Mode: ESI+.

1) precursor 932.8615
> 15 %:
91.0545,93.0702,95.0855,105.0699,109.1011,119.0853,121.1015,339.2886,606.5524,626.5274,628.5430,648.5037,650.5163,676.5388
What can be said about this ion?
Composition C59H114NO6+; not identified further. Likely class: Glycerolipids. Observed at 70.8 min.
Peak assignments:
339.2886 = C21H39O3+
121.1015 = C9H13+
119.0853 = C9H11+
109.1011 = C8H13+
105.0699 = C8H9+
95.0855 = C7H11+
93.0702 = C7H9+
91.0545 = C7H7+

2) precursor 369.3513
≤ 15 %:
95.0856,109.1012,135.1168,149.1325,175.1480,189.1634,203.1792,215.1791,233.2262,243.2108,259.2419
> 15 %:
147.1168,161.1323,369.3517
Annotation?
Composition C27H45+; not identified further. Observed at 72.3 min.
Peak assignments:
369.3517 = precursor
259.2419 = C19H31+ loss of C8H14
243.2108 = C18H27+ loss of C9H18
233.2262 = C17H29+ loss of C10H16
215.1791 = C16H23+ loss of C11H22
203.1792 = C15H23+ loss of C12H22
189.1634 = C14H21+ loss of C13H24
175.1480 = C13H19+ loss of C14H26
161.1323 = C12H17+
149.1325 = C11H17+
147.1168 = C11H15+
135.1168 = C10H15+
109.1012 = C8H13+
95.0856 = C7H11+

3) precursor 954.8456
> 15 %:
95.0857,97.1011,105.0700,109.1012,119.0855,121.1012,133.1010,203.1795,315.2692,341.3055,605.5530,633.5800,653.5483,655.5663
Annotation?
Composition C61H112NO6+; not identified further. Likely class: Glycerolipids. Observed at 71.6 min.
Peak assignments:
655.5663 = C43H75O4+
653.5483 = C43H73O4+
633.5800 = C41H77O4+
341.3055 = C21H41O3+
315.2692 = C22H35O+
203.1795 = C15H23+
133.1010 = C10H13+
121.1012 = C9H13+
119.0855 = C9H11+
109.1012 = C8H13+
105.0700 = C8H9+
97.1011 = C7H13+
95.0857 = C7H11+

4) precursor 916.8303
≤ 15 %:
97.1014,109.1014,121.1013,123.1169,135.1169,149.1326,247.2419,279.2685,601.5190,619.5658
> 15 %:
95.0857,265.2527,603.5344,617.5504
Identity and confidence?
[M+NH4]+ of TG 55:3, C58H106O6 (rule-based lipid annotation). Observed at 71.3 min.
Peak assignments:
619.5658 = C40H75O4+
617.5504 = C40H73O4+
603.5344 = C39H71O4+
601.5190 = C39H69O4+
279.2685 = C19H35O+
265.2527 = C18H33O+
247.2419 = C18H31+
149.1326 = C11H17+
135.1169 = C10H15+
123.1169 = C9H15+
121.1013 = C9H13+
109.1014 = C8H13+
97.1014 = C7H13+
95.0857 = C7H11+

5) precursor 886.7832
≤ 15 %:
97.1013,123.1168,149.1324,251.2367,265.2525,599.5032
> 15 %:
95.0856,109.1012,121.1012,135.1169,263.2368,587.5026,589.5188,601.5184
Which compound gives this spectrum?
Level 3: TG 53:4 | C56H100O6 | [M+NH4]+. Observed at 69.9 min.
Peak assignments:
601.5184 = C39H69O4+
599.5032 = C39H67O4+
589.5188 = C38H69O4+
587.5026 = C38H67O4+
265.2525 = C18H33O+
263.2368 = C18H31O+
251.2367 = C17H31O+
149.1324 = C11H17+
135.1169 = C10H15+
123.1168 = C9H15+
121.1012 = C9H13+
109.1012 = C8H13+
97.1013 = C7H13+
95.0856 = C7H11+

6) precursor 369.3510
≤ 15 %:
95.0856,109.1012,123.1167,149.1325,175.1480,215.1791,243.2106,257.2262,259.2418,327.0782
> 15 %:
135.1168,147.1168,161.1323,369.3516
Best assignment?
Composition C27H45+; not identified further. Likely class: Steroids and steroid derivatives. Observed at 73.4 min.
Peak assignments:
369.3516 = precursor
259.2418 = C19H31+ loss of C8H14
257.2262 = C19H29+ loss of C8H16
243.2106 = C18H27+ loss of C9H18
215.1791 = C16H23+ loss of C11H22
175.1480 = C13H19+ loss of C14H26
161.1323 = C12H17+
149.1325 = C11H17+
147.1168 = C11H15+
135.1168 = C10H15+
123.1167 = C9H15+
109.1012 = C8H13+
95.0856 = C7H11+

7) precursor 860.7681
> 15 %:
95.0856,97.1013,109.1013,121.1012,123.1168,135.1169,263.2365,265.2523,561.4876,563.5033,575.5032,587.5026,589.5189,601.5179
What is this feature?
Lipid: TG 51:3 (C54H98O6, [M+NH4]+). Observed at 69.7 min.
Peak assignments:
601.5179 = C39H69O4+
589.5189 = C38H69O4+
587.5026 = C38H67O4+
575.5032 = C37H67O4+
563.5033 = C36H67O4+
561.4876 = C36H65O4+
265.2523 = C18H33O+
263.2365 = C18H31O+
135.1169 = C10H15+
123.1168 = C9H15+
121.1012 = C9H13+
109.1013 = C8H13+
97.1013 = C7H13+
95.0856 = C7H11+

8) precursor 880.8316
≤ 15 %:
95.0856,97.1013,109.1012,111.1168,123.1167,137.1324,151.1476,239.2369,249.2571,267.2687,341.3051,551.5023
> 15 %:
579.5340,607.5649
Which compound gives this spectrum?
[M+NH4]+ of TG 52:0, C55H106O6 (rule-based lipid annotation). Sum composition; the individual chains are not resolved. Observed at 72.3 min.
Peak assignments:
607.5649 = C39H75O4+
579.5340 = C37H71O4+
551.5023 = C35H67O4+
267.2687 = C18H35O+
239.2369 = C16H31O+
137.1324 = C10H17+
123.1167 = C9H15+
111.1168 = C8H15+
109.1012 = C8H13+
97.1013 = C7H13+
95.0856 = C7H11+

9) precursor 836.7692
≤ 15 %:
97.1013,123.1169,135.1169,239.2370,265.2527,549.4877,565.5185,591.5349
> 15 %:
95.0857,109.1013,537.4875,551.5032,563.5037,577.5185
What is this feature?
Level 3: TG 49:1 | C52H98O6 | [M+NH4]+. Observed at 70.4 min.
Peak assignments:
591.5349 = C38H71O4+
577.5185 = C37H69O4+
565.5185 = C36H69O4+
563.5037 = C36H67O4+
551.5032 = C35H67O4+
549.4877 = C35H65O4+
537.4875 = C34H65O4+
265.2527 = C18H33O+
239.2370 = C16H31O+
135.1169 = C10H15+
123.1169 = C9H15+
109.1013 = C8H13+
97.1013 = C7H13+
95.0857 = C7H11+

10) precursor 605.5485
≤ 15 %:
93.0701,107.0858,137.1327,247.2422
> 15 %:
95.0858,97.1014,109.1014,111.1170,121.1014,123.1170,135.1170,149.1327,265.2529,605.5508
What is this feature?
Composition C39H73O4+; not identified further. Likely class: Glycerolipids. Observed at 71.6 min.
Peak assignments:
605.5508 = precursor
265.2529 = C18H33O+
247.2422 = C18H31+
149.1327 = C11H17+
137.1327 = C10H17+
135.1170 = C10H15+
123.1170 = C9H15+
121.1014 = C9H13+
111.1170 = C8H15+
109.1014 = C8H13+
107.0858 = C8H11+
97.1014 = C7H13+
95.0858 = C7H11+
93.0701 = C7H9+

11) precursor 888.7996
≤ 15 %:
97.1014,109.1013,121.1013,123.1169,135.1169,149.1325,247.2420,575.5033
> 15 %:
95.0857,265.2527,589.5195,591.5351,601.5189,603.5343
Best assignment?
triacylglycerol; TG 53:3; C56H102O6; [M+NH4]+. Observed at 70.5 min.
Peak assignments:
603.5343 = C39H71O4+
601.5189 = C39H69O4+
591.5351 = C38H71O4+
589.5195 = C38H69O4+
575.5033 = C37H67O4+
265.2527 = C18H33O+
247.2420 = C18H31+
149.1325 = C11H17+
135.1169 = C10H15+
123.1169 = C9H15+
121.1013 = C9H13+
109.1013 = C8H13+
97.1014 = C7H13+
95.0857 = C7H11+

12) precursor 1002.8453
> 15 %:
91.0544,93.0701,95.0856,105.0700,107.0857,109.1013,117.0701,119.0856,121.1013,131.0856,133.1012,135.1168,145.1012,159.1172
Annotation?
C65H112NO6+; most likely C65H108O6 as [M+NH4]+. No structure assigned. Likely class: Glycerolipids. Observed at 70.7 min.
Peak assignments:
159.1172 = C12H15+
145.1012 = C11H13+
135.1168 = C10H15+
133.1012 = C10H13+
131.0856 = C10H11+
121.1013 = C9H13+
119.0856 = C9H11+
117.0701 = C9H9+
109.1013 = C8H13+
107.0857 = C8H11+
105.0700 = C8H9+
95.0856 = C7H11+
93.0701 = C7H9+
91.0544 = C7H7+

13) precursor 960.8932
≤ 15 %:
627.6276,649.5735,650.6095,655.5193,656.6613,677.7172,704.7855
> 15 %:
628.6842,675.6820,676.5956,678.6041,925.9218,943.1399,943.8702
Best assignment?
Composition C61H118NO6+; not identified further. Observed at 71.6 min.
Peak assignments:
943.8702 = C61H115O6+ loss of NH3
678.6041 = C42H80NO5+
677.7172 = C46H93O2+
650.6095 = C41H80NO4+
627.6276 = C40H83O4+

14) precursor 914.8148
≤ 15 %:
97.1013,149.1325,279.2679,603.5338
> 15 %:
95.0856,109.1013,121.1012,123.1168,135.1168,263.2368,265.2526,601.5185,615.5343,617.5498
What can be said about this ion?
[M+NH4]+ of TG 55:4, C58H104O6 (rule-based lipid annotation). Observed at 70.7 min.
Peak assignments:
617.5498 = C40H73O4+
615.5343 = C40H71O4+
603.5338 = C39H71O4+
601.5185 = C39H69O4+
279.2679 = C19H35O+
265.2526 = C18H33O+
263.2368 = C18H31O+
149.1325 = C11H17+
135.1168 = C10H15+
123.1168 = C9H15+
121.1012 = C9H13+
109.1013 = C8H13+
97.1013 = C7H13+
95.0856 = C7H11+

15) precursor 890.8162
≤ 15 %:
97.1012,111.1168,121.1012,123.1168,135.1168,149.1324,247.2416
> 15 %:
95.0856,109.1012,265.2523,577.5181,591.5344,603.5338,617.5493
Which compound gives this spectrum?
[M+NH4]+ of TG 53:2, C56H104O6 (rule-based lipid annotation). Observed at 71.2 min.
Peak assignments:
617.5493 = C40H73O4+
603.5338 = C39H71O4+
591.5344 = C38H71O4+
577.5181 = C37H69O4+
265.2523 = C18H33O+
247.2416 = C18H31+
149.1324 = C11H17+
135.1168 = C10H15+
123.1168 = C9H15+
121.1012 = C9H13+
111.1168 = C8H15+
109.1012 = C8H13+
97.1012 = C7H13+
95.0856 = C7H11+

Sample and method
Sample origin: Mus musculus
Instrument: LTQ Orbitrap Velos
Time: 4 days
Material: lung
Method: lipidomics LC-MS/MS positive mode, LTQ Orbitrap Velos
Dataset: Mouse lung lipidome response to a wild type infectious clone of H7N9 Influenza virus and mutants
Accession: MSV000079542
